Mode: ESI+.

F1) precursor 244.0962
244.0962 <100>[precursor] 149.0594 <8>[C9H9O2+] 131.0488 <60>[C9H7O+] 121.0645 <2> 107.0489 <33>[C7H7O+] 105.0696 <1> 103.0540 <56>[C8H7+] 96.0442 <70>[C5H6NO+] 79.0542 <7>[C6H7+]
What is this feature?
Ion formula C14H14NO3+; adduct and structure open. Confidence 0.94. RT = 1.8 min.
Possible structures for C14H14NO3 [M]+ (probability): 30% 2-(3-hydroxypyridin-1-ium-1-yl)-3-phenylpropanoate, O=C(O)C(Cc1ccccc1)[n+]1cccc(O)c1 | 70% not listed

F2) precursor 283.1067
283.1056 <3>[precursor] 188.0701 <100>[C11H10NO2+] 170.0596 <5>[C11H8NO+] 146.0597 <79>[C9H8NO+] 144.0805 <14>[C10H10N+] 118.0648 <10>[C8H8N+] 96.0441 <11>[C5H6NO+]
Best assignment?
Ion formula C16H15N2O3+; adduct and structure open. Confidence 0.94. RT = 1.8 min.
Possible structures for C16H15N2O3 [M]+ (probability): 23% O=C(O)C(Cc1c[nH]c2ccccc12)[n+]1cccc(O)c1 (in silico) | 77% not listed

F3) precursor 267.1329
267.1333 <100>[precursor] 221.1282 <68>[C12H17N2O2+] 165.0657 <1> 154.0495 <2> 136.0391 <5>[C7H6NO2+] 114.0912 <4>[C6H12NO+] 96.0442 <21>[C5H6NO+]
What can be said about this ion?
Likely formula C13H18N2O4 ([M+H]+, ion C13H19N2O4+). Confidence 0.76. RT = 1.6 min.
Possible structures for C13H18N2O4 [M+H]+ (probability): 24% 4-methyl-2-[(2-pyridin-3-yloxyacetyl)amino]pentanoic acid, CC(C)CC(NC(=O)COc1cccnc1)C(=O)O | 76% not listed

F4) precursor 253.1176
235.1074 <4>[C12H15N2O3+] 225.1230 <12>[C11H17N2O3+] 207.1124 <34>[C11H15N2O2+] 180.0651 <34>[C9H10NO3+] 179.1175 <51>[C10H15N2O+] 158.0809 <79>[C7H12NO3+] 152.0704 <3> 136.0753 <3> 134.0597 <41>[C8H8NO+] 130.0860 <3> 114.0911 <10>[C6H12NO+] 112.0754 <100>[C6H10NO+] 106.0649 <17>[C7H8N+] 85.0283 <2> 84.0443 <2>
Best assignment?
Ion formula C12H17N2O4+; adduct and structure open. Confidence 0.99. RT = 1.7 min

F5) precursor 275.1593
144.0652 <17>[C6H10NO3+] 132.1016 <68>[C6H14NO2+] 126.0547 <4>[C6H8NO2+] 116.0704 <22>[C5H10NO2+] 98.0599 <2> 86.0963 <100>[C5H12N+]
Annotation?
Likely formula C12H22N2O5 ([M+H]+, ion C12H23N2O5+). Confidence 0.97. RT = 1.7 min

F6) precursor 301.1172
301.1172 <100>[precursor] 255.1121 <55>[C15H15N2O2+] 192.0525 <1> 160.0754 <2> 154.0495 <3>[C7H8NO3+] 136.0389 <4>[C7H6NO2+] 132.0804 <14>[C9H10N+] 130.0648 <1> 120.0804 <1> 118.0648 <10>[C8H8N+] 117.0696 <4>[C9H9+] 109.0519 <3> 105.0696 <2> 103.0539 <1> 96.0442 <33>[C5H6NO+] 91.0539 <2> 86.0963 <3>
What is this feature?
Likely formula C16H17N2O4 ([M]+, ion C16H17N2O4+). Confidence 0.89. RT = 1.8 min.
Possible structures for C16H17N2O4 [M]+ (probability): 20% O=C(C[n+]1cccc(O)c1)NC(Cc1ccccc1)C(=O)O (in silico) | 80% not listed

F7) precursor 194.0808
194.0797 <24>[precursor] 176.0700 <6>[C10H10NO2+] 166.0860 <100>[C9H12NO2+] 164.0703 <11>[C9H10NO2+] 162.0629 <4> 148.0753 <18>[C9H10NO+] 136.0754 <51>[C8H10NO+] 135.0438 <6>[C8H7O2+] 134.0681 <3> 134.0595 <2> 126.0547 <4>[C6H8NO2+] 121.0646 <3> 120.0805 <8>[C8H10N+] 118.0647 <3> 108.0441 <59>[C6H6NO+] 106.0729 <3> 106.0649 <4>[C7H8N+] 98.0598 <19>[C5H8NO+] 91.0540 <6>[C7H7+] 87.0439 <71>[C4H7O2+] 80.0495 <15>[C5H6N+] 79.0543 <3>
Identity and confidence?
Ion formula C10H12NO3+; adduct and structure open. Confidence 1.00. RT = 1.7 min.
Possible structures (probability): 19% 4-[2-formyl-5-(hydroxymethyl)pyrrol-1-yl]butanoic acid, O=Cc1ccc(CO)n1CCCC(=O)O as [M+H-H2O]+ | 4% CCC1C(=O)OCc2ccc(C=O)n21 as [M+H]+ | 77% not listed

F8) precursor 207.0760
207.0760 <100>[precursor] 189.1267 <2> 179.0815 <7>[C9H11N2O2+] 161.0707 <91>[C9H9N2O+] 149.0959 <2> 133.0757 <26>[C8H9N2+] 81.0335 <2>
Identity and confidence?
Ion formula C10H11N2O3+; adduct and structure open. Confidence 0.99. RT = 1.5 min

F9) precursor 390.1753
228.1228 <4> 222.1121 <10> 211.0960 <12>[C11H15O4+] 205.0493 <3> 204.1015 <4> 193.0855 <44>[C11H13O3+] 177.0540 <2> 175.0751 <15> 161.0594 <100>[C10H9O2+] 151.0752 <3>[C9H11O2+] 150.0910 <5> 149.0593 <3>[C9H9O2+] 147.0800 <5> 139.0387 <7> 133.0645 <42>[C9H9O+] 119.0490 <3>[C8H7O+] 115.0539 <3>[C9H7+] 107.0489 <13> 105.0697 <18>[C8H9+] 91.0541 <3>[C7H7+] 86.0963 <4> 85.0283 <8>[C4H5O2+]
What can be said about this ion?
C17H24O9, [M+NH4]+: Syringin or an isomer (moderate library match). COc1cc(C=CCO)cc(OC)c1OC1OC(CO)C(O)C(O)C1O. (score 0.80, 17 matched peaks). RT = 1.6 min

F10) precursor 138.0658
138.0657 <100>[precursor] 123.0425 <6>[C5H5N3O+•] 120.0441 <3> 111.0551 <3>[C5H7N2O+] 110.0711 <41>[C5H8N3+] 109.0394 <6>[C5H5N2O+] 97.0394 <2> 96.0442 <3>[C5H6NO+] 83.0603 <14>[C4H7N2+] 82.0650 <1> 81.0446 <1>
What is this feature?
Ion formula C6H8N3O+; adduct and structure open. Confidence 1.00. RT = 1.7 min

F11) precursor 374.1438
195.0648 <30>[C10H11O4+] 177.0543 <100>[C10H9O3+] 145.0477 <2> 145.0282 <19>[C9H5O2+] 127.0388 <3> 114.0912 <3> 107.0489 <2> 97.0283 <3> 86.0963 <7> 85.0283 <9>[C4H5O2+]
Which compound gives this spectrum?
Ion formula C16H24NO9+; adduct and structure open. Confidence 1.00. RT = 1.8 min

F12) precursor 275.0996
275.0997 <15>[precursor] 230.0419 <4>[C10H9NNaO4+] 144.0652 <15>[C6H10NO3+] 132.1016 <65>[C6H14NO2+] 126.0546 <5>[C6H8NO2+] 116.0703 <21>[C5H10NO2+] 98.0598 <2> 86.0963 <100>[C5H12N+]
What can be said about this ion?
Ion formula C12H16N2NaO4+; adduct and structure open. This ion alone may not settle the call. Confidence 0.92. RT = 1.7 min

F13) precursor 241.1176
241.1180 <12>[precursor] 223.0235 <2> 196.0599 <6>[C9H10NO4+] 195.1126 <9>[C10H15N2O2+] 168.0652 <42>[C8H10NO3+] 158.0809 <19>[C7H12NO3+] 150.0547 <20>[C8H8NO2+] 122.0597 <29>[C7H8NO+] 114.0911 <3> 112.0754 <100>[C6H10NO+] 94.0649 <4> 84.0443 <7>[C4H6NO+]
What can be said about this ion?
Ion formula C11H17N2O4+; adduct and structure open. Confidence 0.95. RT = 1.8 min

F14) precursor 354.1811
354.1805 <100>[precursor] 259.1433 <84>[C15H19N2O2+] 231.1487 <25>[C14H19N2O+] 214.1221 <4>[C14H16NO+] 203.0810 <10>[C11H11N2O2+] 186.1273 <10>[C13H16N+] 175.0862 <33>[C10H11N2O+] 158.0601 <2> 157.0757 <2> 147.0913 <3> 130.0648 <8>[C9H8N+] 120.0805 <26>[C8H10N+] 112.0754 <10>[C6H10NO+] 96.0442 <9>[C5H6NO+] 91.0540 <21>[C7H7+] 86.0963 <3> 84.0807 <31>[C5H10N+]
What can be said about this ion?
Likely formula C20H23N3O3 ([M+H]+, ion C20H24N3O3+). Confidence 0.92. RT = 1.7 min

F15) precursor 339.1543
339.1542 <100>[precursor] 293.1484 <5>[C15H21N2O4+] 148.0600 <16>[C5H10NO4+] 130.0495 <22>[C5H8NO3+] 114.0911 <3> 102.0547 <13>[C4H8NO2+] 97.0645 <6>[C6H9O+] 96.0441 <87>[C5H6NO+] 84.0443 <24>[C4H6NO+]
Best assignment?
Likely formula C16H22N2O6 ([M+H]+, ion C16H23N2O6+). Confidence 0.76. RT = 1.7 min

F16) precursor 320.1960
320.1958 <100>[precursor] 302.1003 <2> 225.1593 <86>[C12H21N2O2+] 197.1643 <31>[C11H21N2O+] 188.0701 <8>[C11H10NO2+] 180.1378 <3> 169.0967 <6>[C8H13N2O2+] 152.1430 <9>[C10H18N+] 141.1018 <32>[C7H13N2O+] 113.1070 <9>[C6H13N2+] 113.0342 <5>[C4H5N2O2+] 112.0754 <10>[C6H10NO+] 96.0805 <2> 96.0441 <8>[C5H6NO+] 86.0963 <16>[C5H12N+] 85.0395 <8>[C3H5N2O+] 84.0807 <22>[C5H10N+]
What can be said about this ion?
Ion formula C17H26N3O3+; adduct and structure open. Confidence 0.95. RT = 1.5 min

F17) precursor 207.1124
207.1125 <64>[precursor] 179.1177 <9>[C10H15N2O+] 162.0908 <2> 161.0811 <3> 134.0597 <100>[C8H8NO+] 112.0754 <92>[C6H10NO+] 106.0649 <21>[C7H8N+] 84.0443 <4>
Best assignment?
Ion formula C11H15N2O2+; adduct and structure open. Confidence 0.97. RT = 1.7 min

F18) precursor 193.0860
193.0857 <10>[precursor] 165.0905 <6>[C10H13O2+] 165.0543 <3> 161.0594 <100>[C10H9O2+] 147.0802 <2> 147.0439 <2> 143.0602 <3> 133.0645 <77>[C9H9O+] 118.0410 <3> 115.0540 <11>[C9H7+] 105.0697 <63>[C8H9+] 103.0540 <5>[C8H7+] 91.0540 <7>[C7H7+] 79.0543 <4>
What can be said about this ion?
Ion formula C11H13O3+; adduct and structure open. Confidence 1.00. RT = 1.6 min

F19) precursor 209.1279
209.1283 <26>[precursor] 163.1226 <100>[C10H15N2+] 149.0958 <2> 131.0852 <4> 121.0757 <3> 107.0601 <20>[C6H7N2+] 95.0601 <3>
Best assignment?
Ion formula C11H17N2O2+; adduct and structure open. Class: Carboxylic acids and derivatives. Confidence 1.00. RT = 1.8 min

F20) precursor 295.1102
295.1086 <4>[precursor] 231.1123 <100>[C13H15N2O2+] 203.1173 <11>[C12H15N2O+] 203.0822 <3> 186.0909 <5>[C12H12NO+] 175.0863 <11>[C10H11N2O+] 150.0771 <7> 130.0648 <4> 120.0804 <2> 91.0540 <7>[C7H7+] 84.0443 <2>
Which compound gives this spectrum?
Likely formula C14H18N2O3S ([M+H]+, ion C14H19N2O3S+). Confidence 0.93. RT = 1.5 min

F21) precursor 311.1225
311.1227 <14>[precursor] 293.1121 <17>[C14H17N2O5+] 275.1016 <6>[C14H15N2O4+] 265.1175 <3> 248.0546 <38>[C12H10NO5+] 230.0441 <2> 220.0600 <33>[C11H10NO4+] 202.0492 <27>[C11H8NO3+] 192.0648 <2> 174.0545 <3> 158.0808 <100>[C7H12NO3+] 136.0389 <13>[C7H6NO2+] 130.0859 <6>[C6H12NO2+] 112.0754 <43>[C6H10NO+] 85.0283 <2>
What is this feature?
Likely formula C14H18N2O6 ([M+H]+, ion C14H19N2O6+). Confidence 1.00. RT = 1.7 min

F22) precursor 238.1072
238.1068 <83>[precursor] 220.0962 <4> 193.0490 <95>[C10H9O4+] 167.0699 <8>[C9H11O3+] 165.0543 <100>[C9H9O3+] 151.0387 <49>[C8H7O3+] 139.0385 <4>[C7H7O3+] 137.0594 <8>[C8H9O2+] 127.0386 <7>[C6H7O3+] 123.0438 <3> 121.0645 <3> 112.0754 <5>[C6H10NO+] 111.0074 <10>[C5H3O3+] 109.0281 <18>[C6H5O2+] 83.0490 <3>
What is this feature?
Tentative composition C12H16NO4+. Confidence 0.67. RT = 1.6 min

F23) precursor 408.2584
324.1987 <3> 233.1644 <5> 211.1688 <15>[C13H23O2+] 193.1582 <20>[C13H21O+] 177.1634 <7>[C13H21+] 175.1478 <100>[C13H19+] 166.1222 <6>[C10H16NO+] 149.1322 <36>[C11H17+] 135.1165 <23>[C10H15+] 133.1009 <49>[C10H13+] 123.1166 <4>[C9H15+] 121.1009 <16>[C9H13+] 120.0805 <10> 119.0853 <24>[C9H11+] 107.0853 <17>[C8H11+] 105.0697 <5>[C8H9+] 99.0803 <7>[C6H11O+] 95.0853 <8>[C7H11+] 93.0697 <9>[C7H9+] 86.0964 <10> 85.0283 <5>[C4H5O2+] 81.0699 <5>[C6H9+]
Annotation?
Likely formula C19H34O8 ([M+NH4]+, ion C19H38NO8+). Confidence 0.94. RT = 1.8 min

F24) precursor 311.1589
311.1591 <100>[precursor] 293.1491 <2> 267.1331 <4>[C13H19N2O4+] 266.0648 <3> 265.1551 <3>[C14H21N2O3+] 265.1176 <4>[C13H17N2O4+] 249.1590 <1> 220.0601 <29> 192.0649 <3>[C10H10NO3+] 158.0809 <61>[C7H12NO3+] 156.0652 <2> 152.1066 <1> 136.0391 <4>[C7H6NO2+] 130.0860 <4>[C6H12NO2+] 128.0703 <3>[C6H10NO2+] 120.0653 <19>[C4H10NO3+] 112.0754 <4>[C6H10NO+] 110.0598 <3> 102.0547 <14>[C4H8NO2+] 97.0646 <3>[C6H9O+] 96.0442 <68>[C5H6NO+] 85.0283 <2>
Annotation?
C15H23N2O5+ fits the precursor and fragments; [M+H]+ of C15H22N2O5. Structure not assigned. RT = 1.8 min

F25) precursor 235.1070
207.1123 <20>[C11H15N2O2+] 179.1174 <9>[C10H15N2O+] 162.0544 <3> 134.0596 <46>[C8H8NO+] 112.0754 <100>[C6H10NO+] 106.0648 <14>[C7H8N+] 84.0443 <4>
What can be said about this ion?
Ion formula C12H15N2O3+; adduct and structure open. Confidence 0.99. RT = 1.7 min

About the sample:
Acquired on: Q Exactive
Run type: standard
Extract: methanol-water (1:1)
Material: tea stain extract
Method: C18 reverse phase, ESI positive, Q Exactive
Data set: phase2 1000 teeth
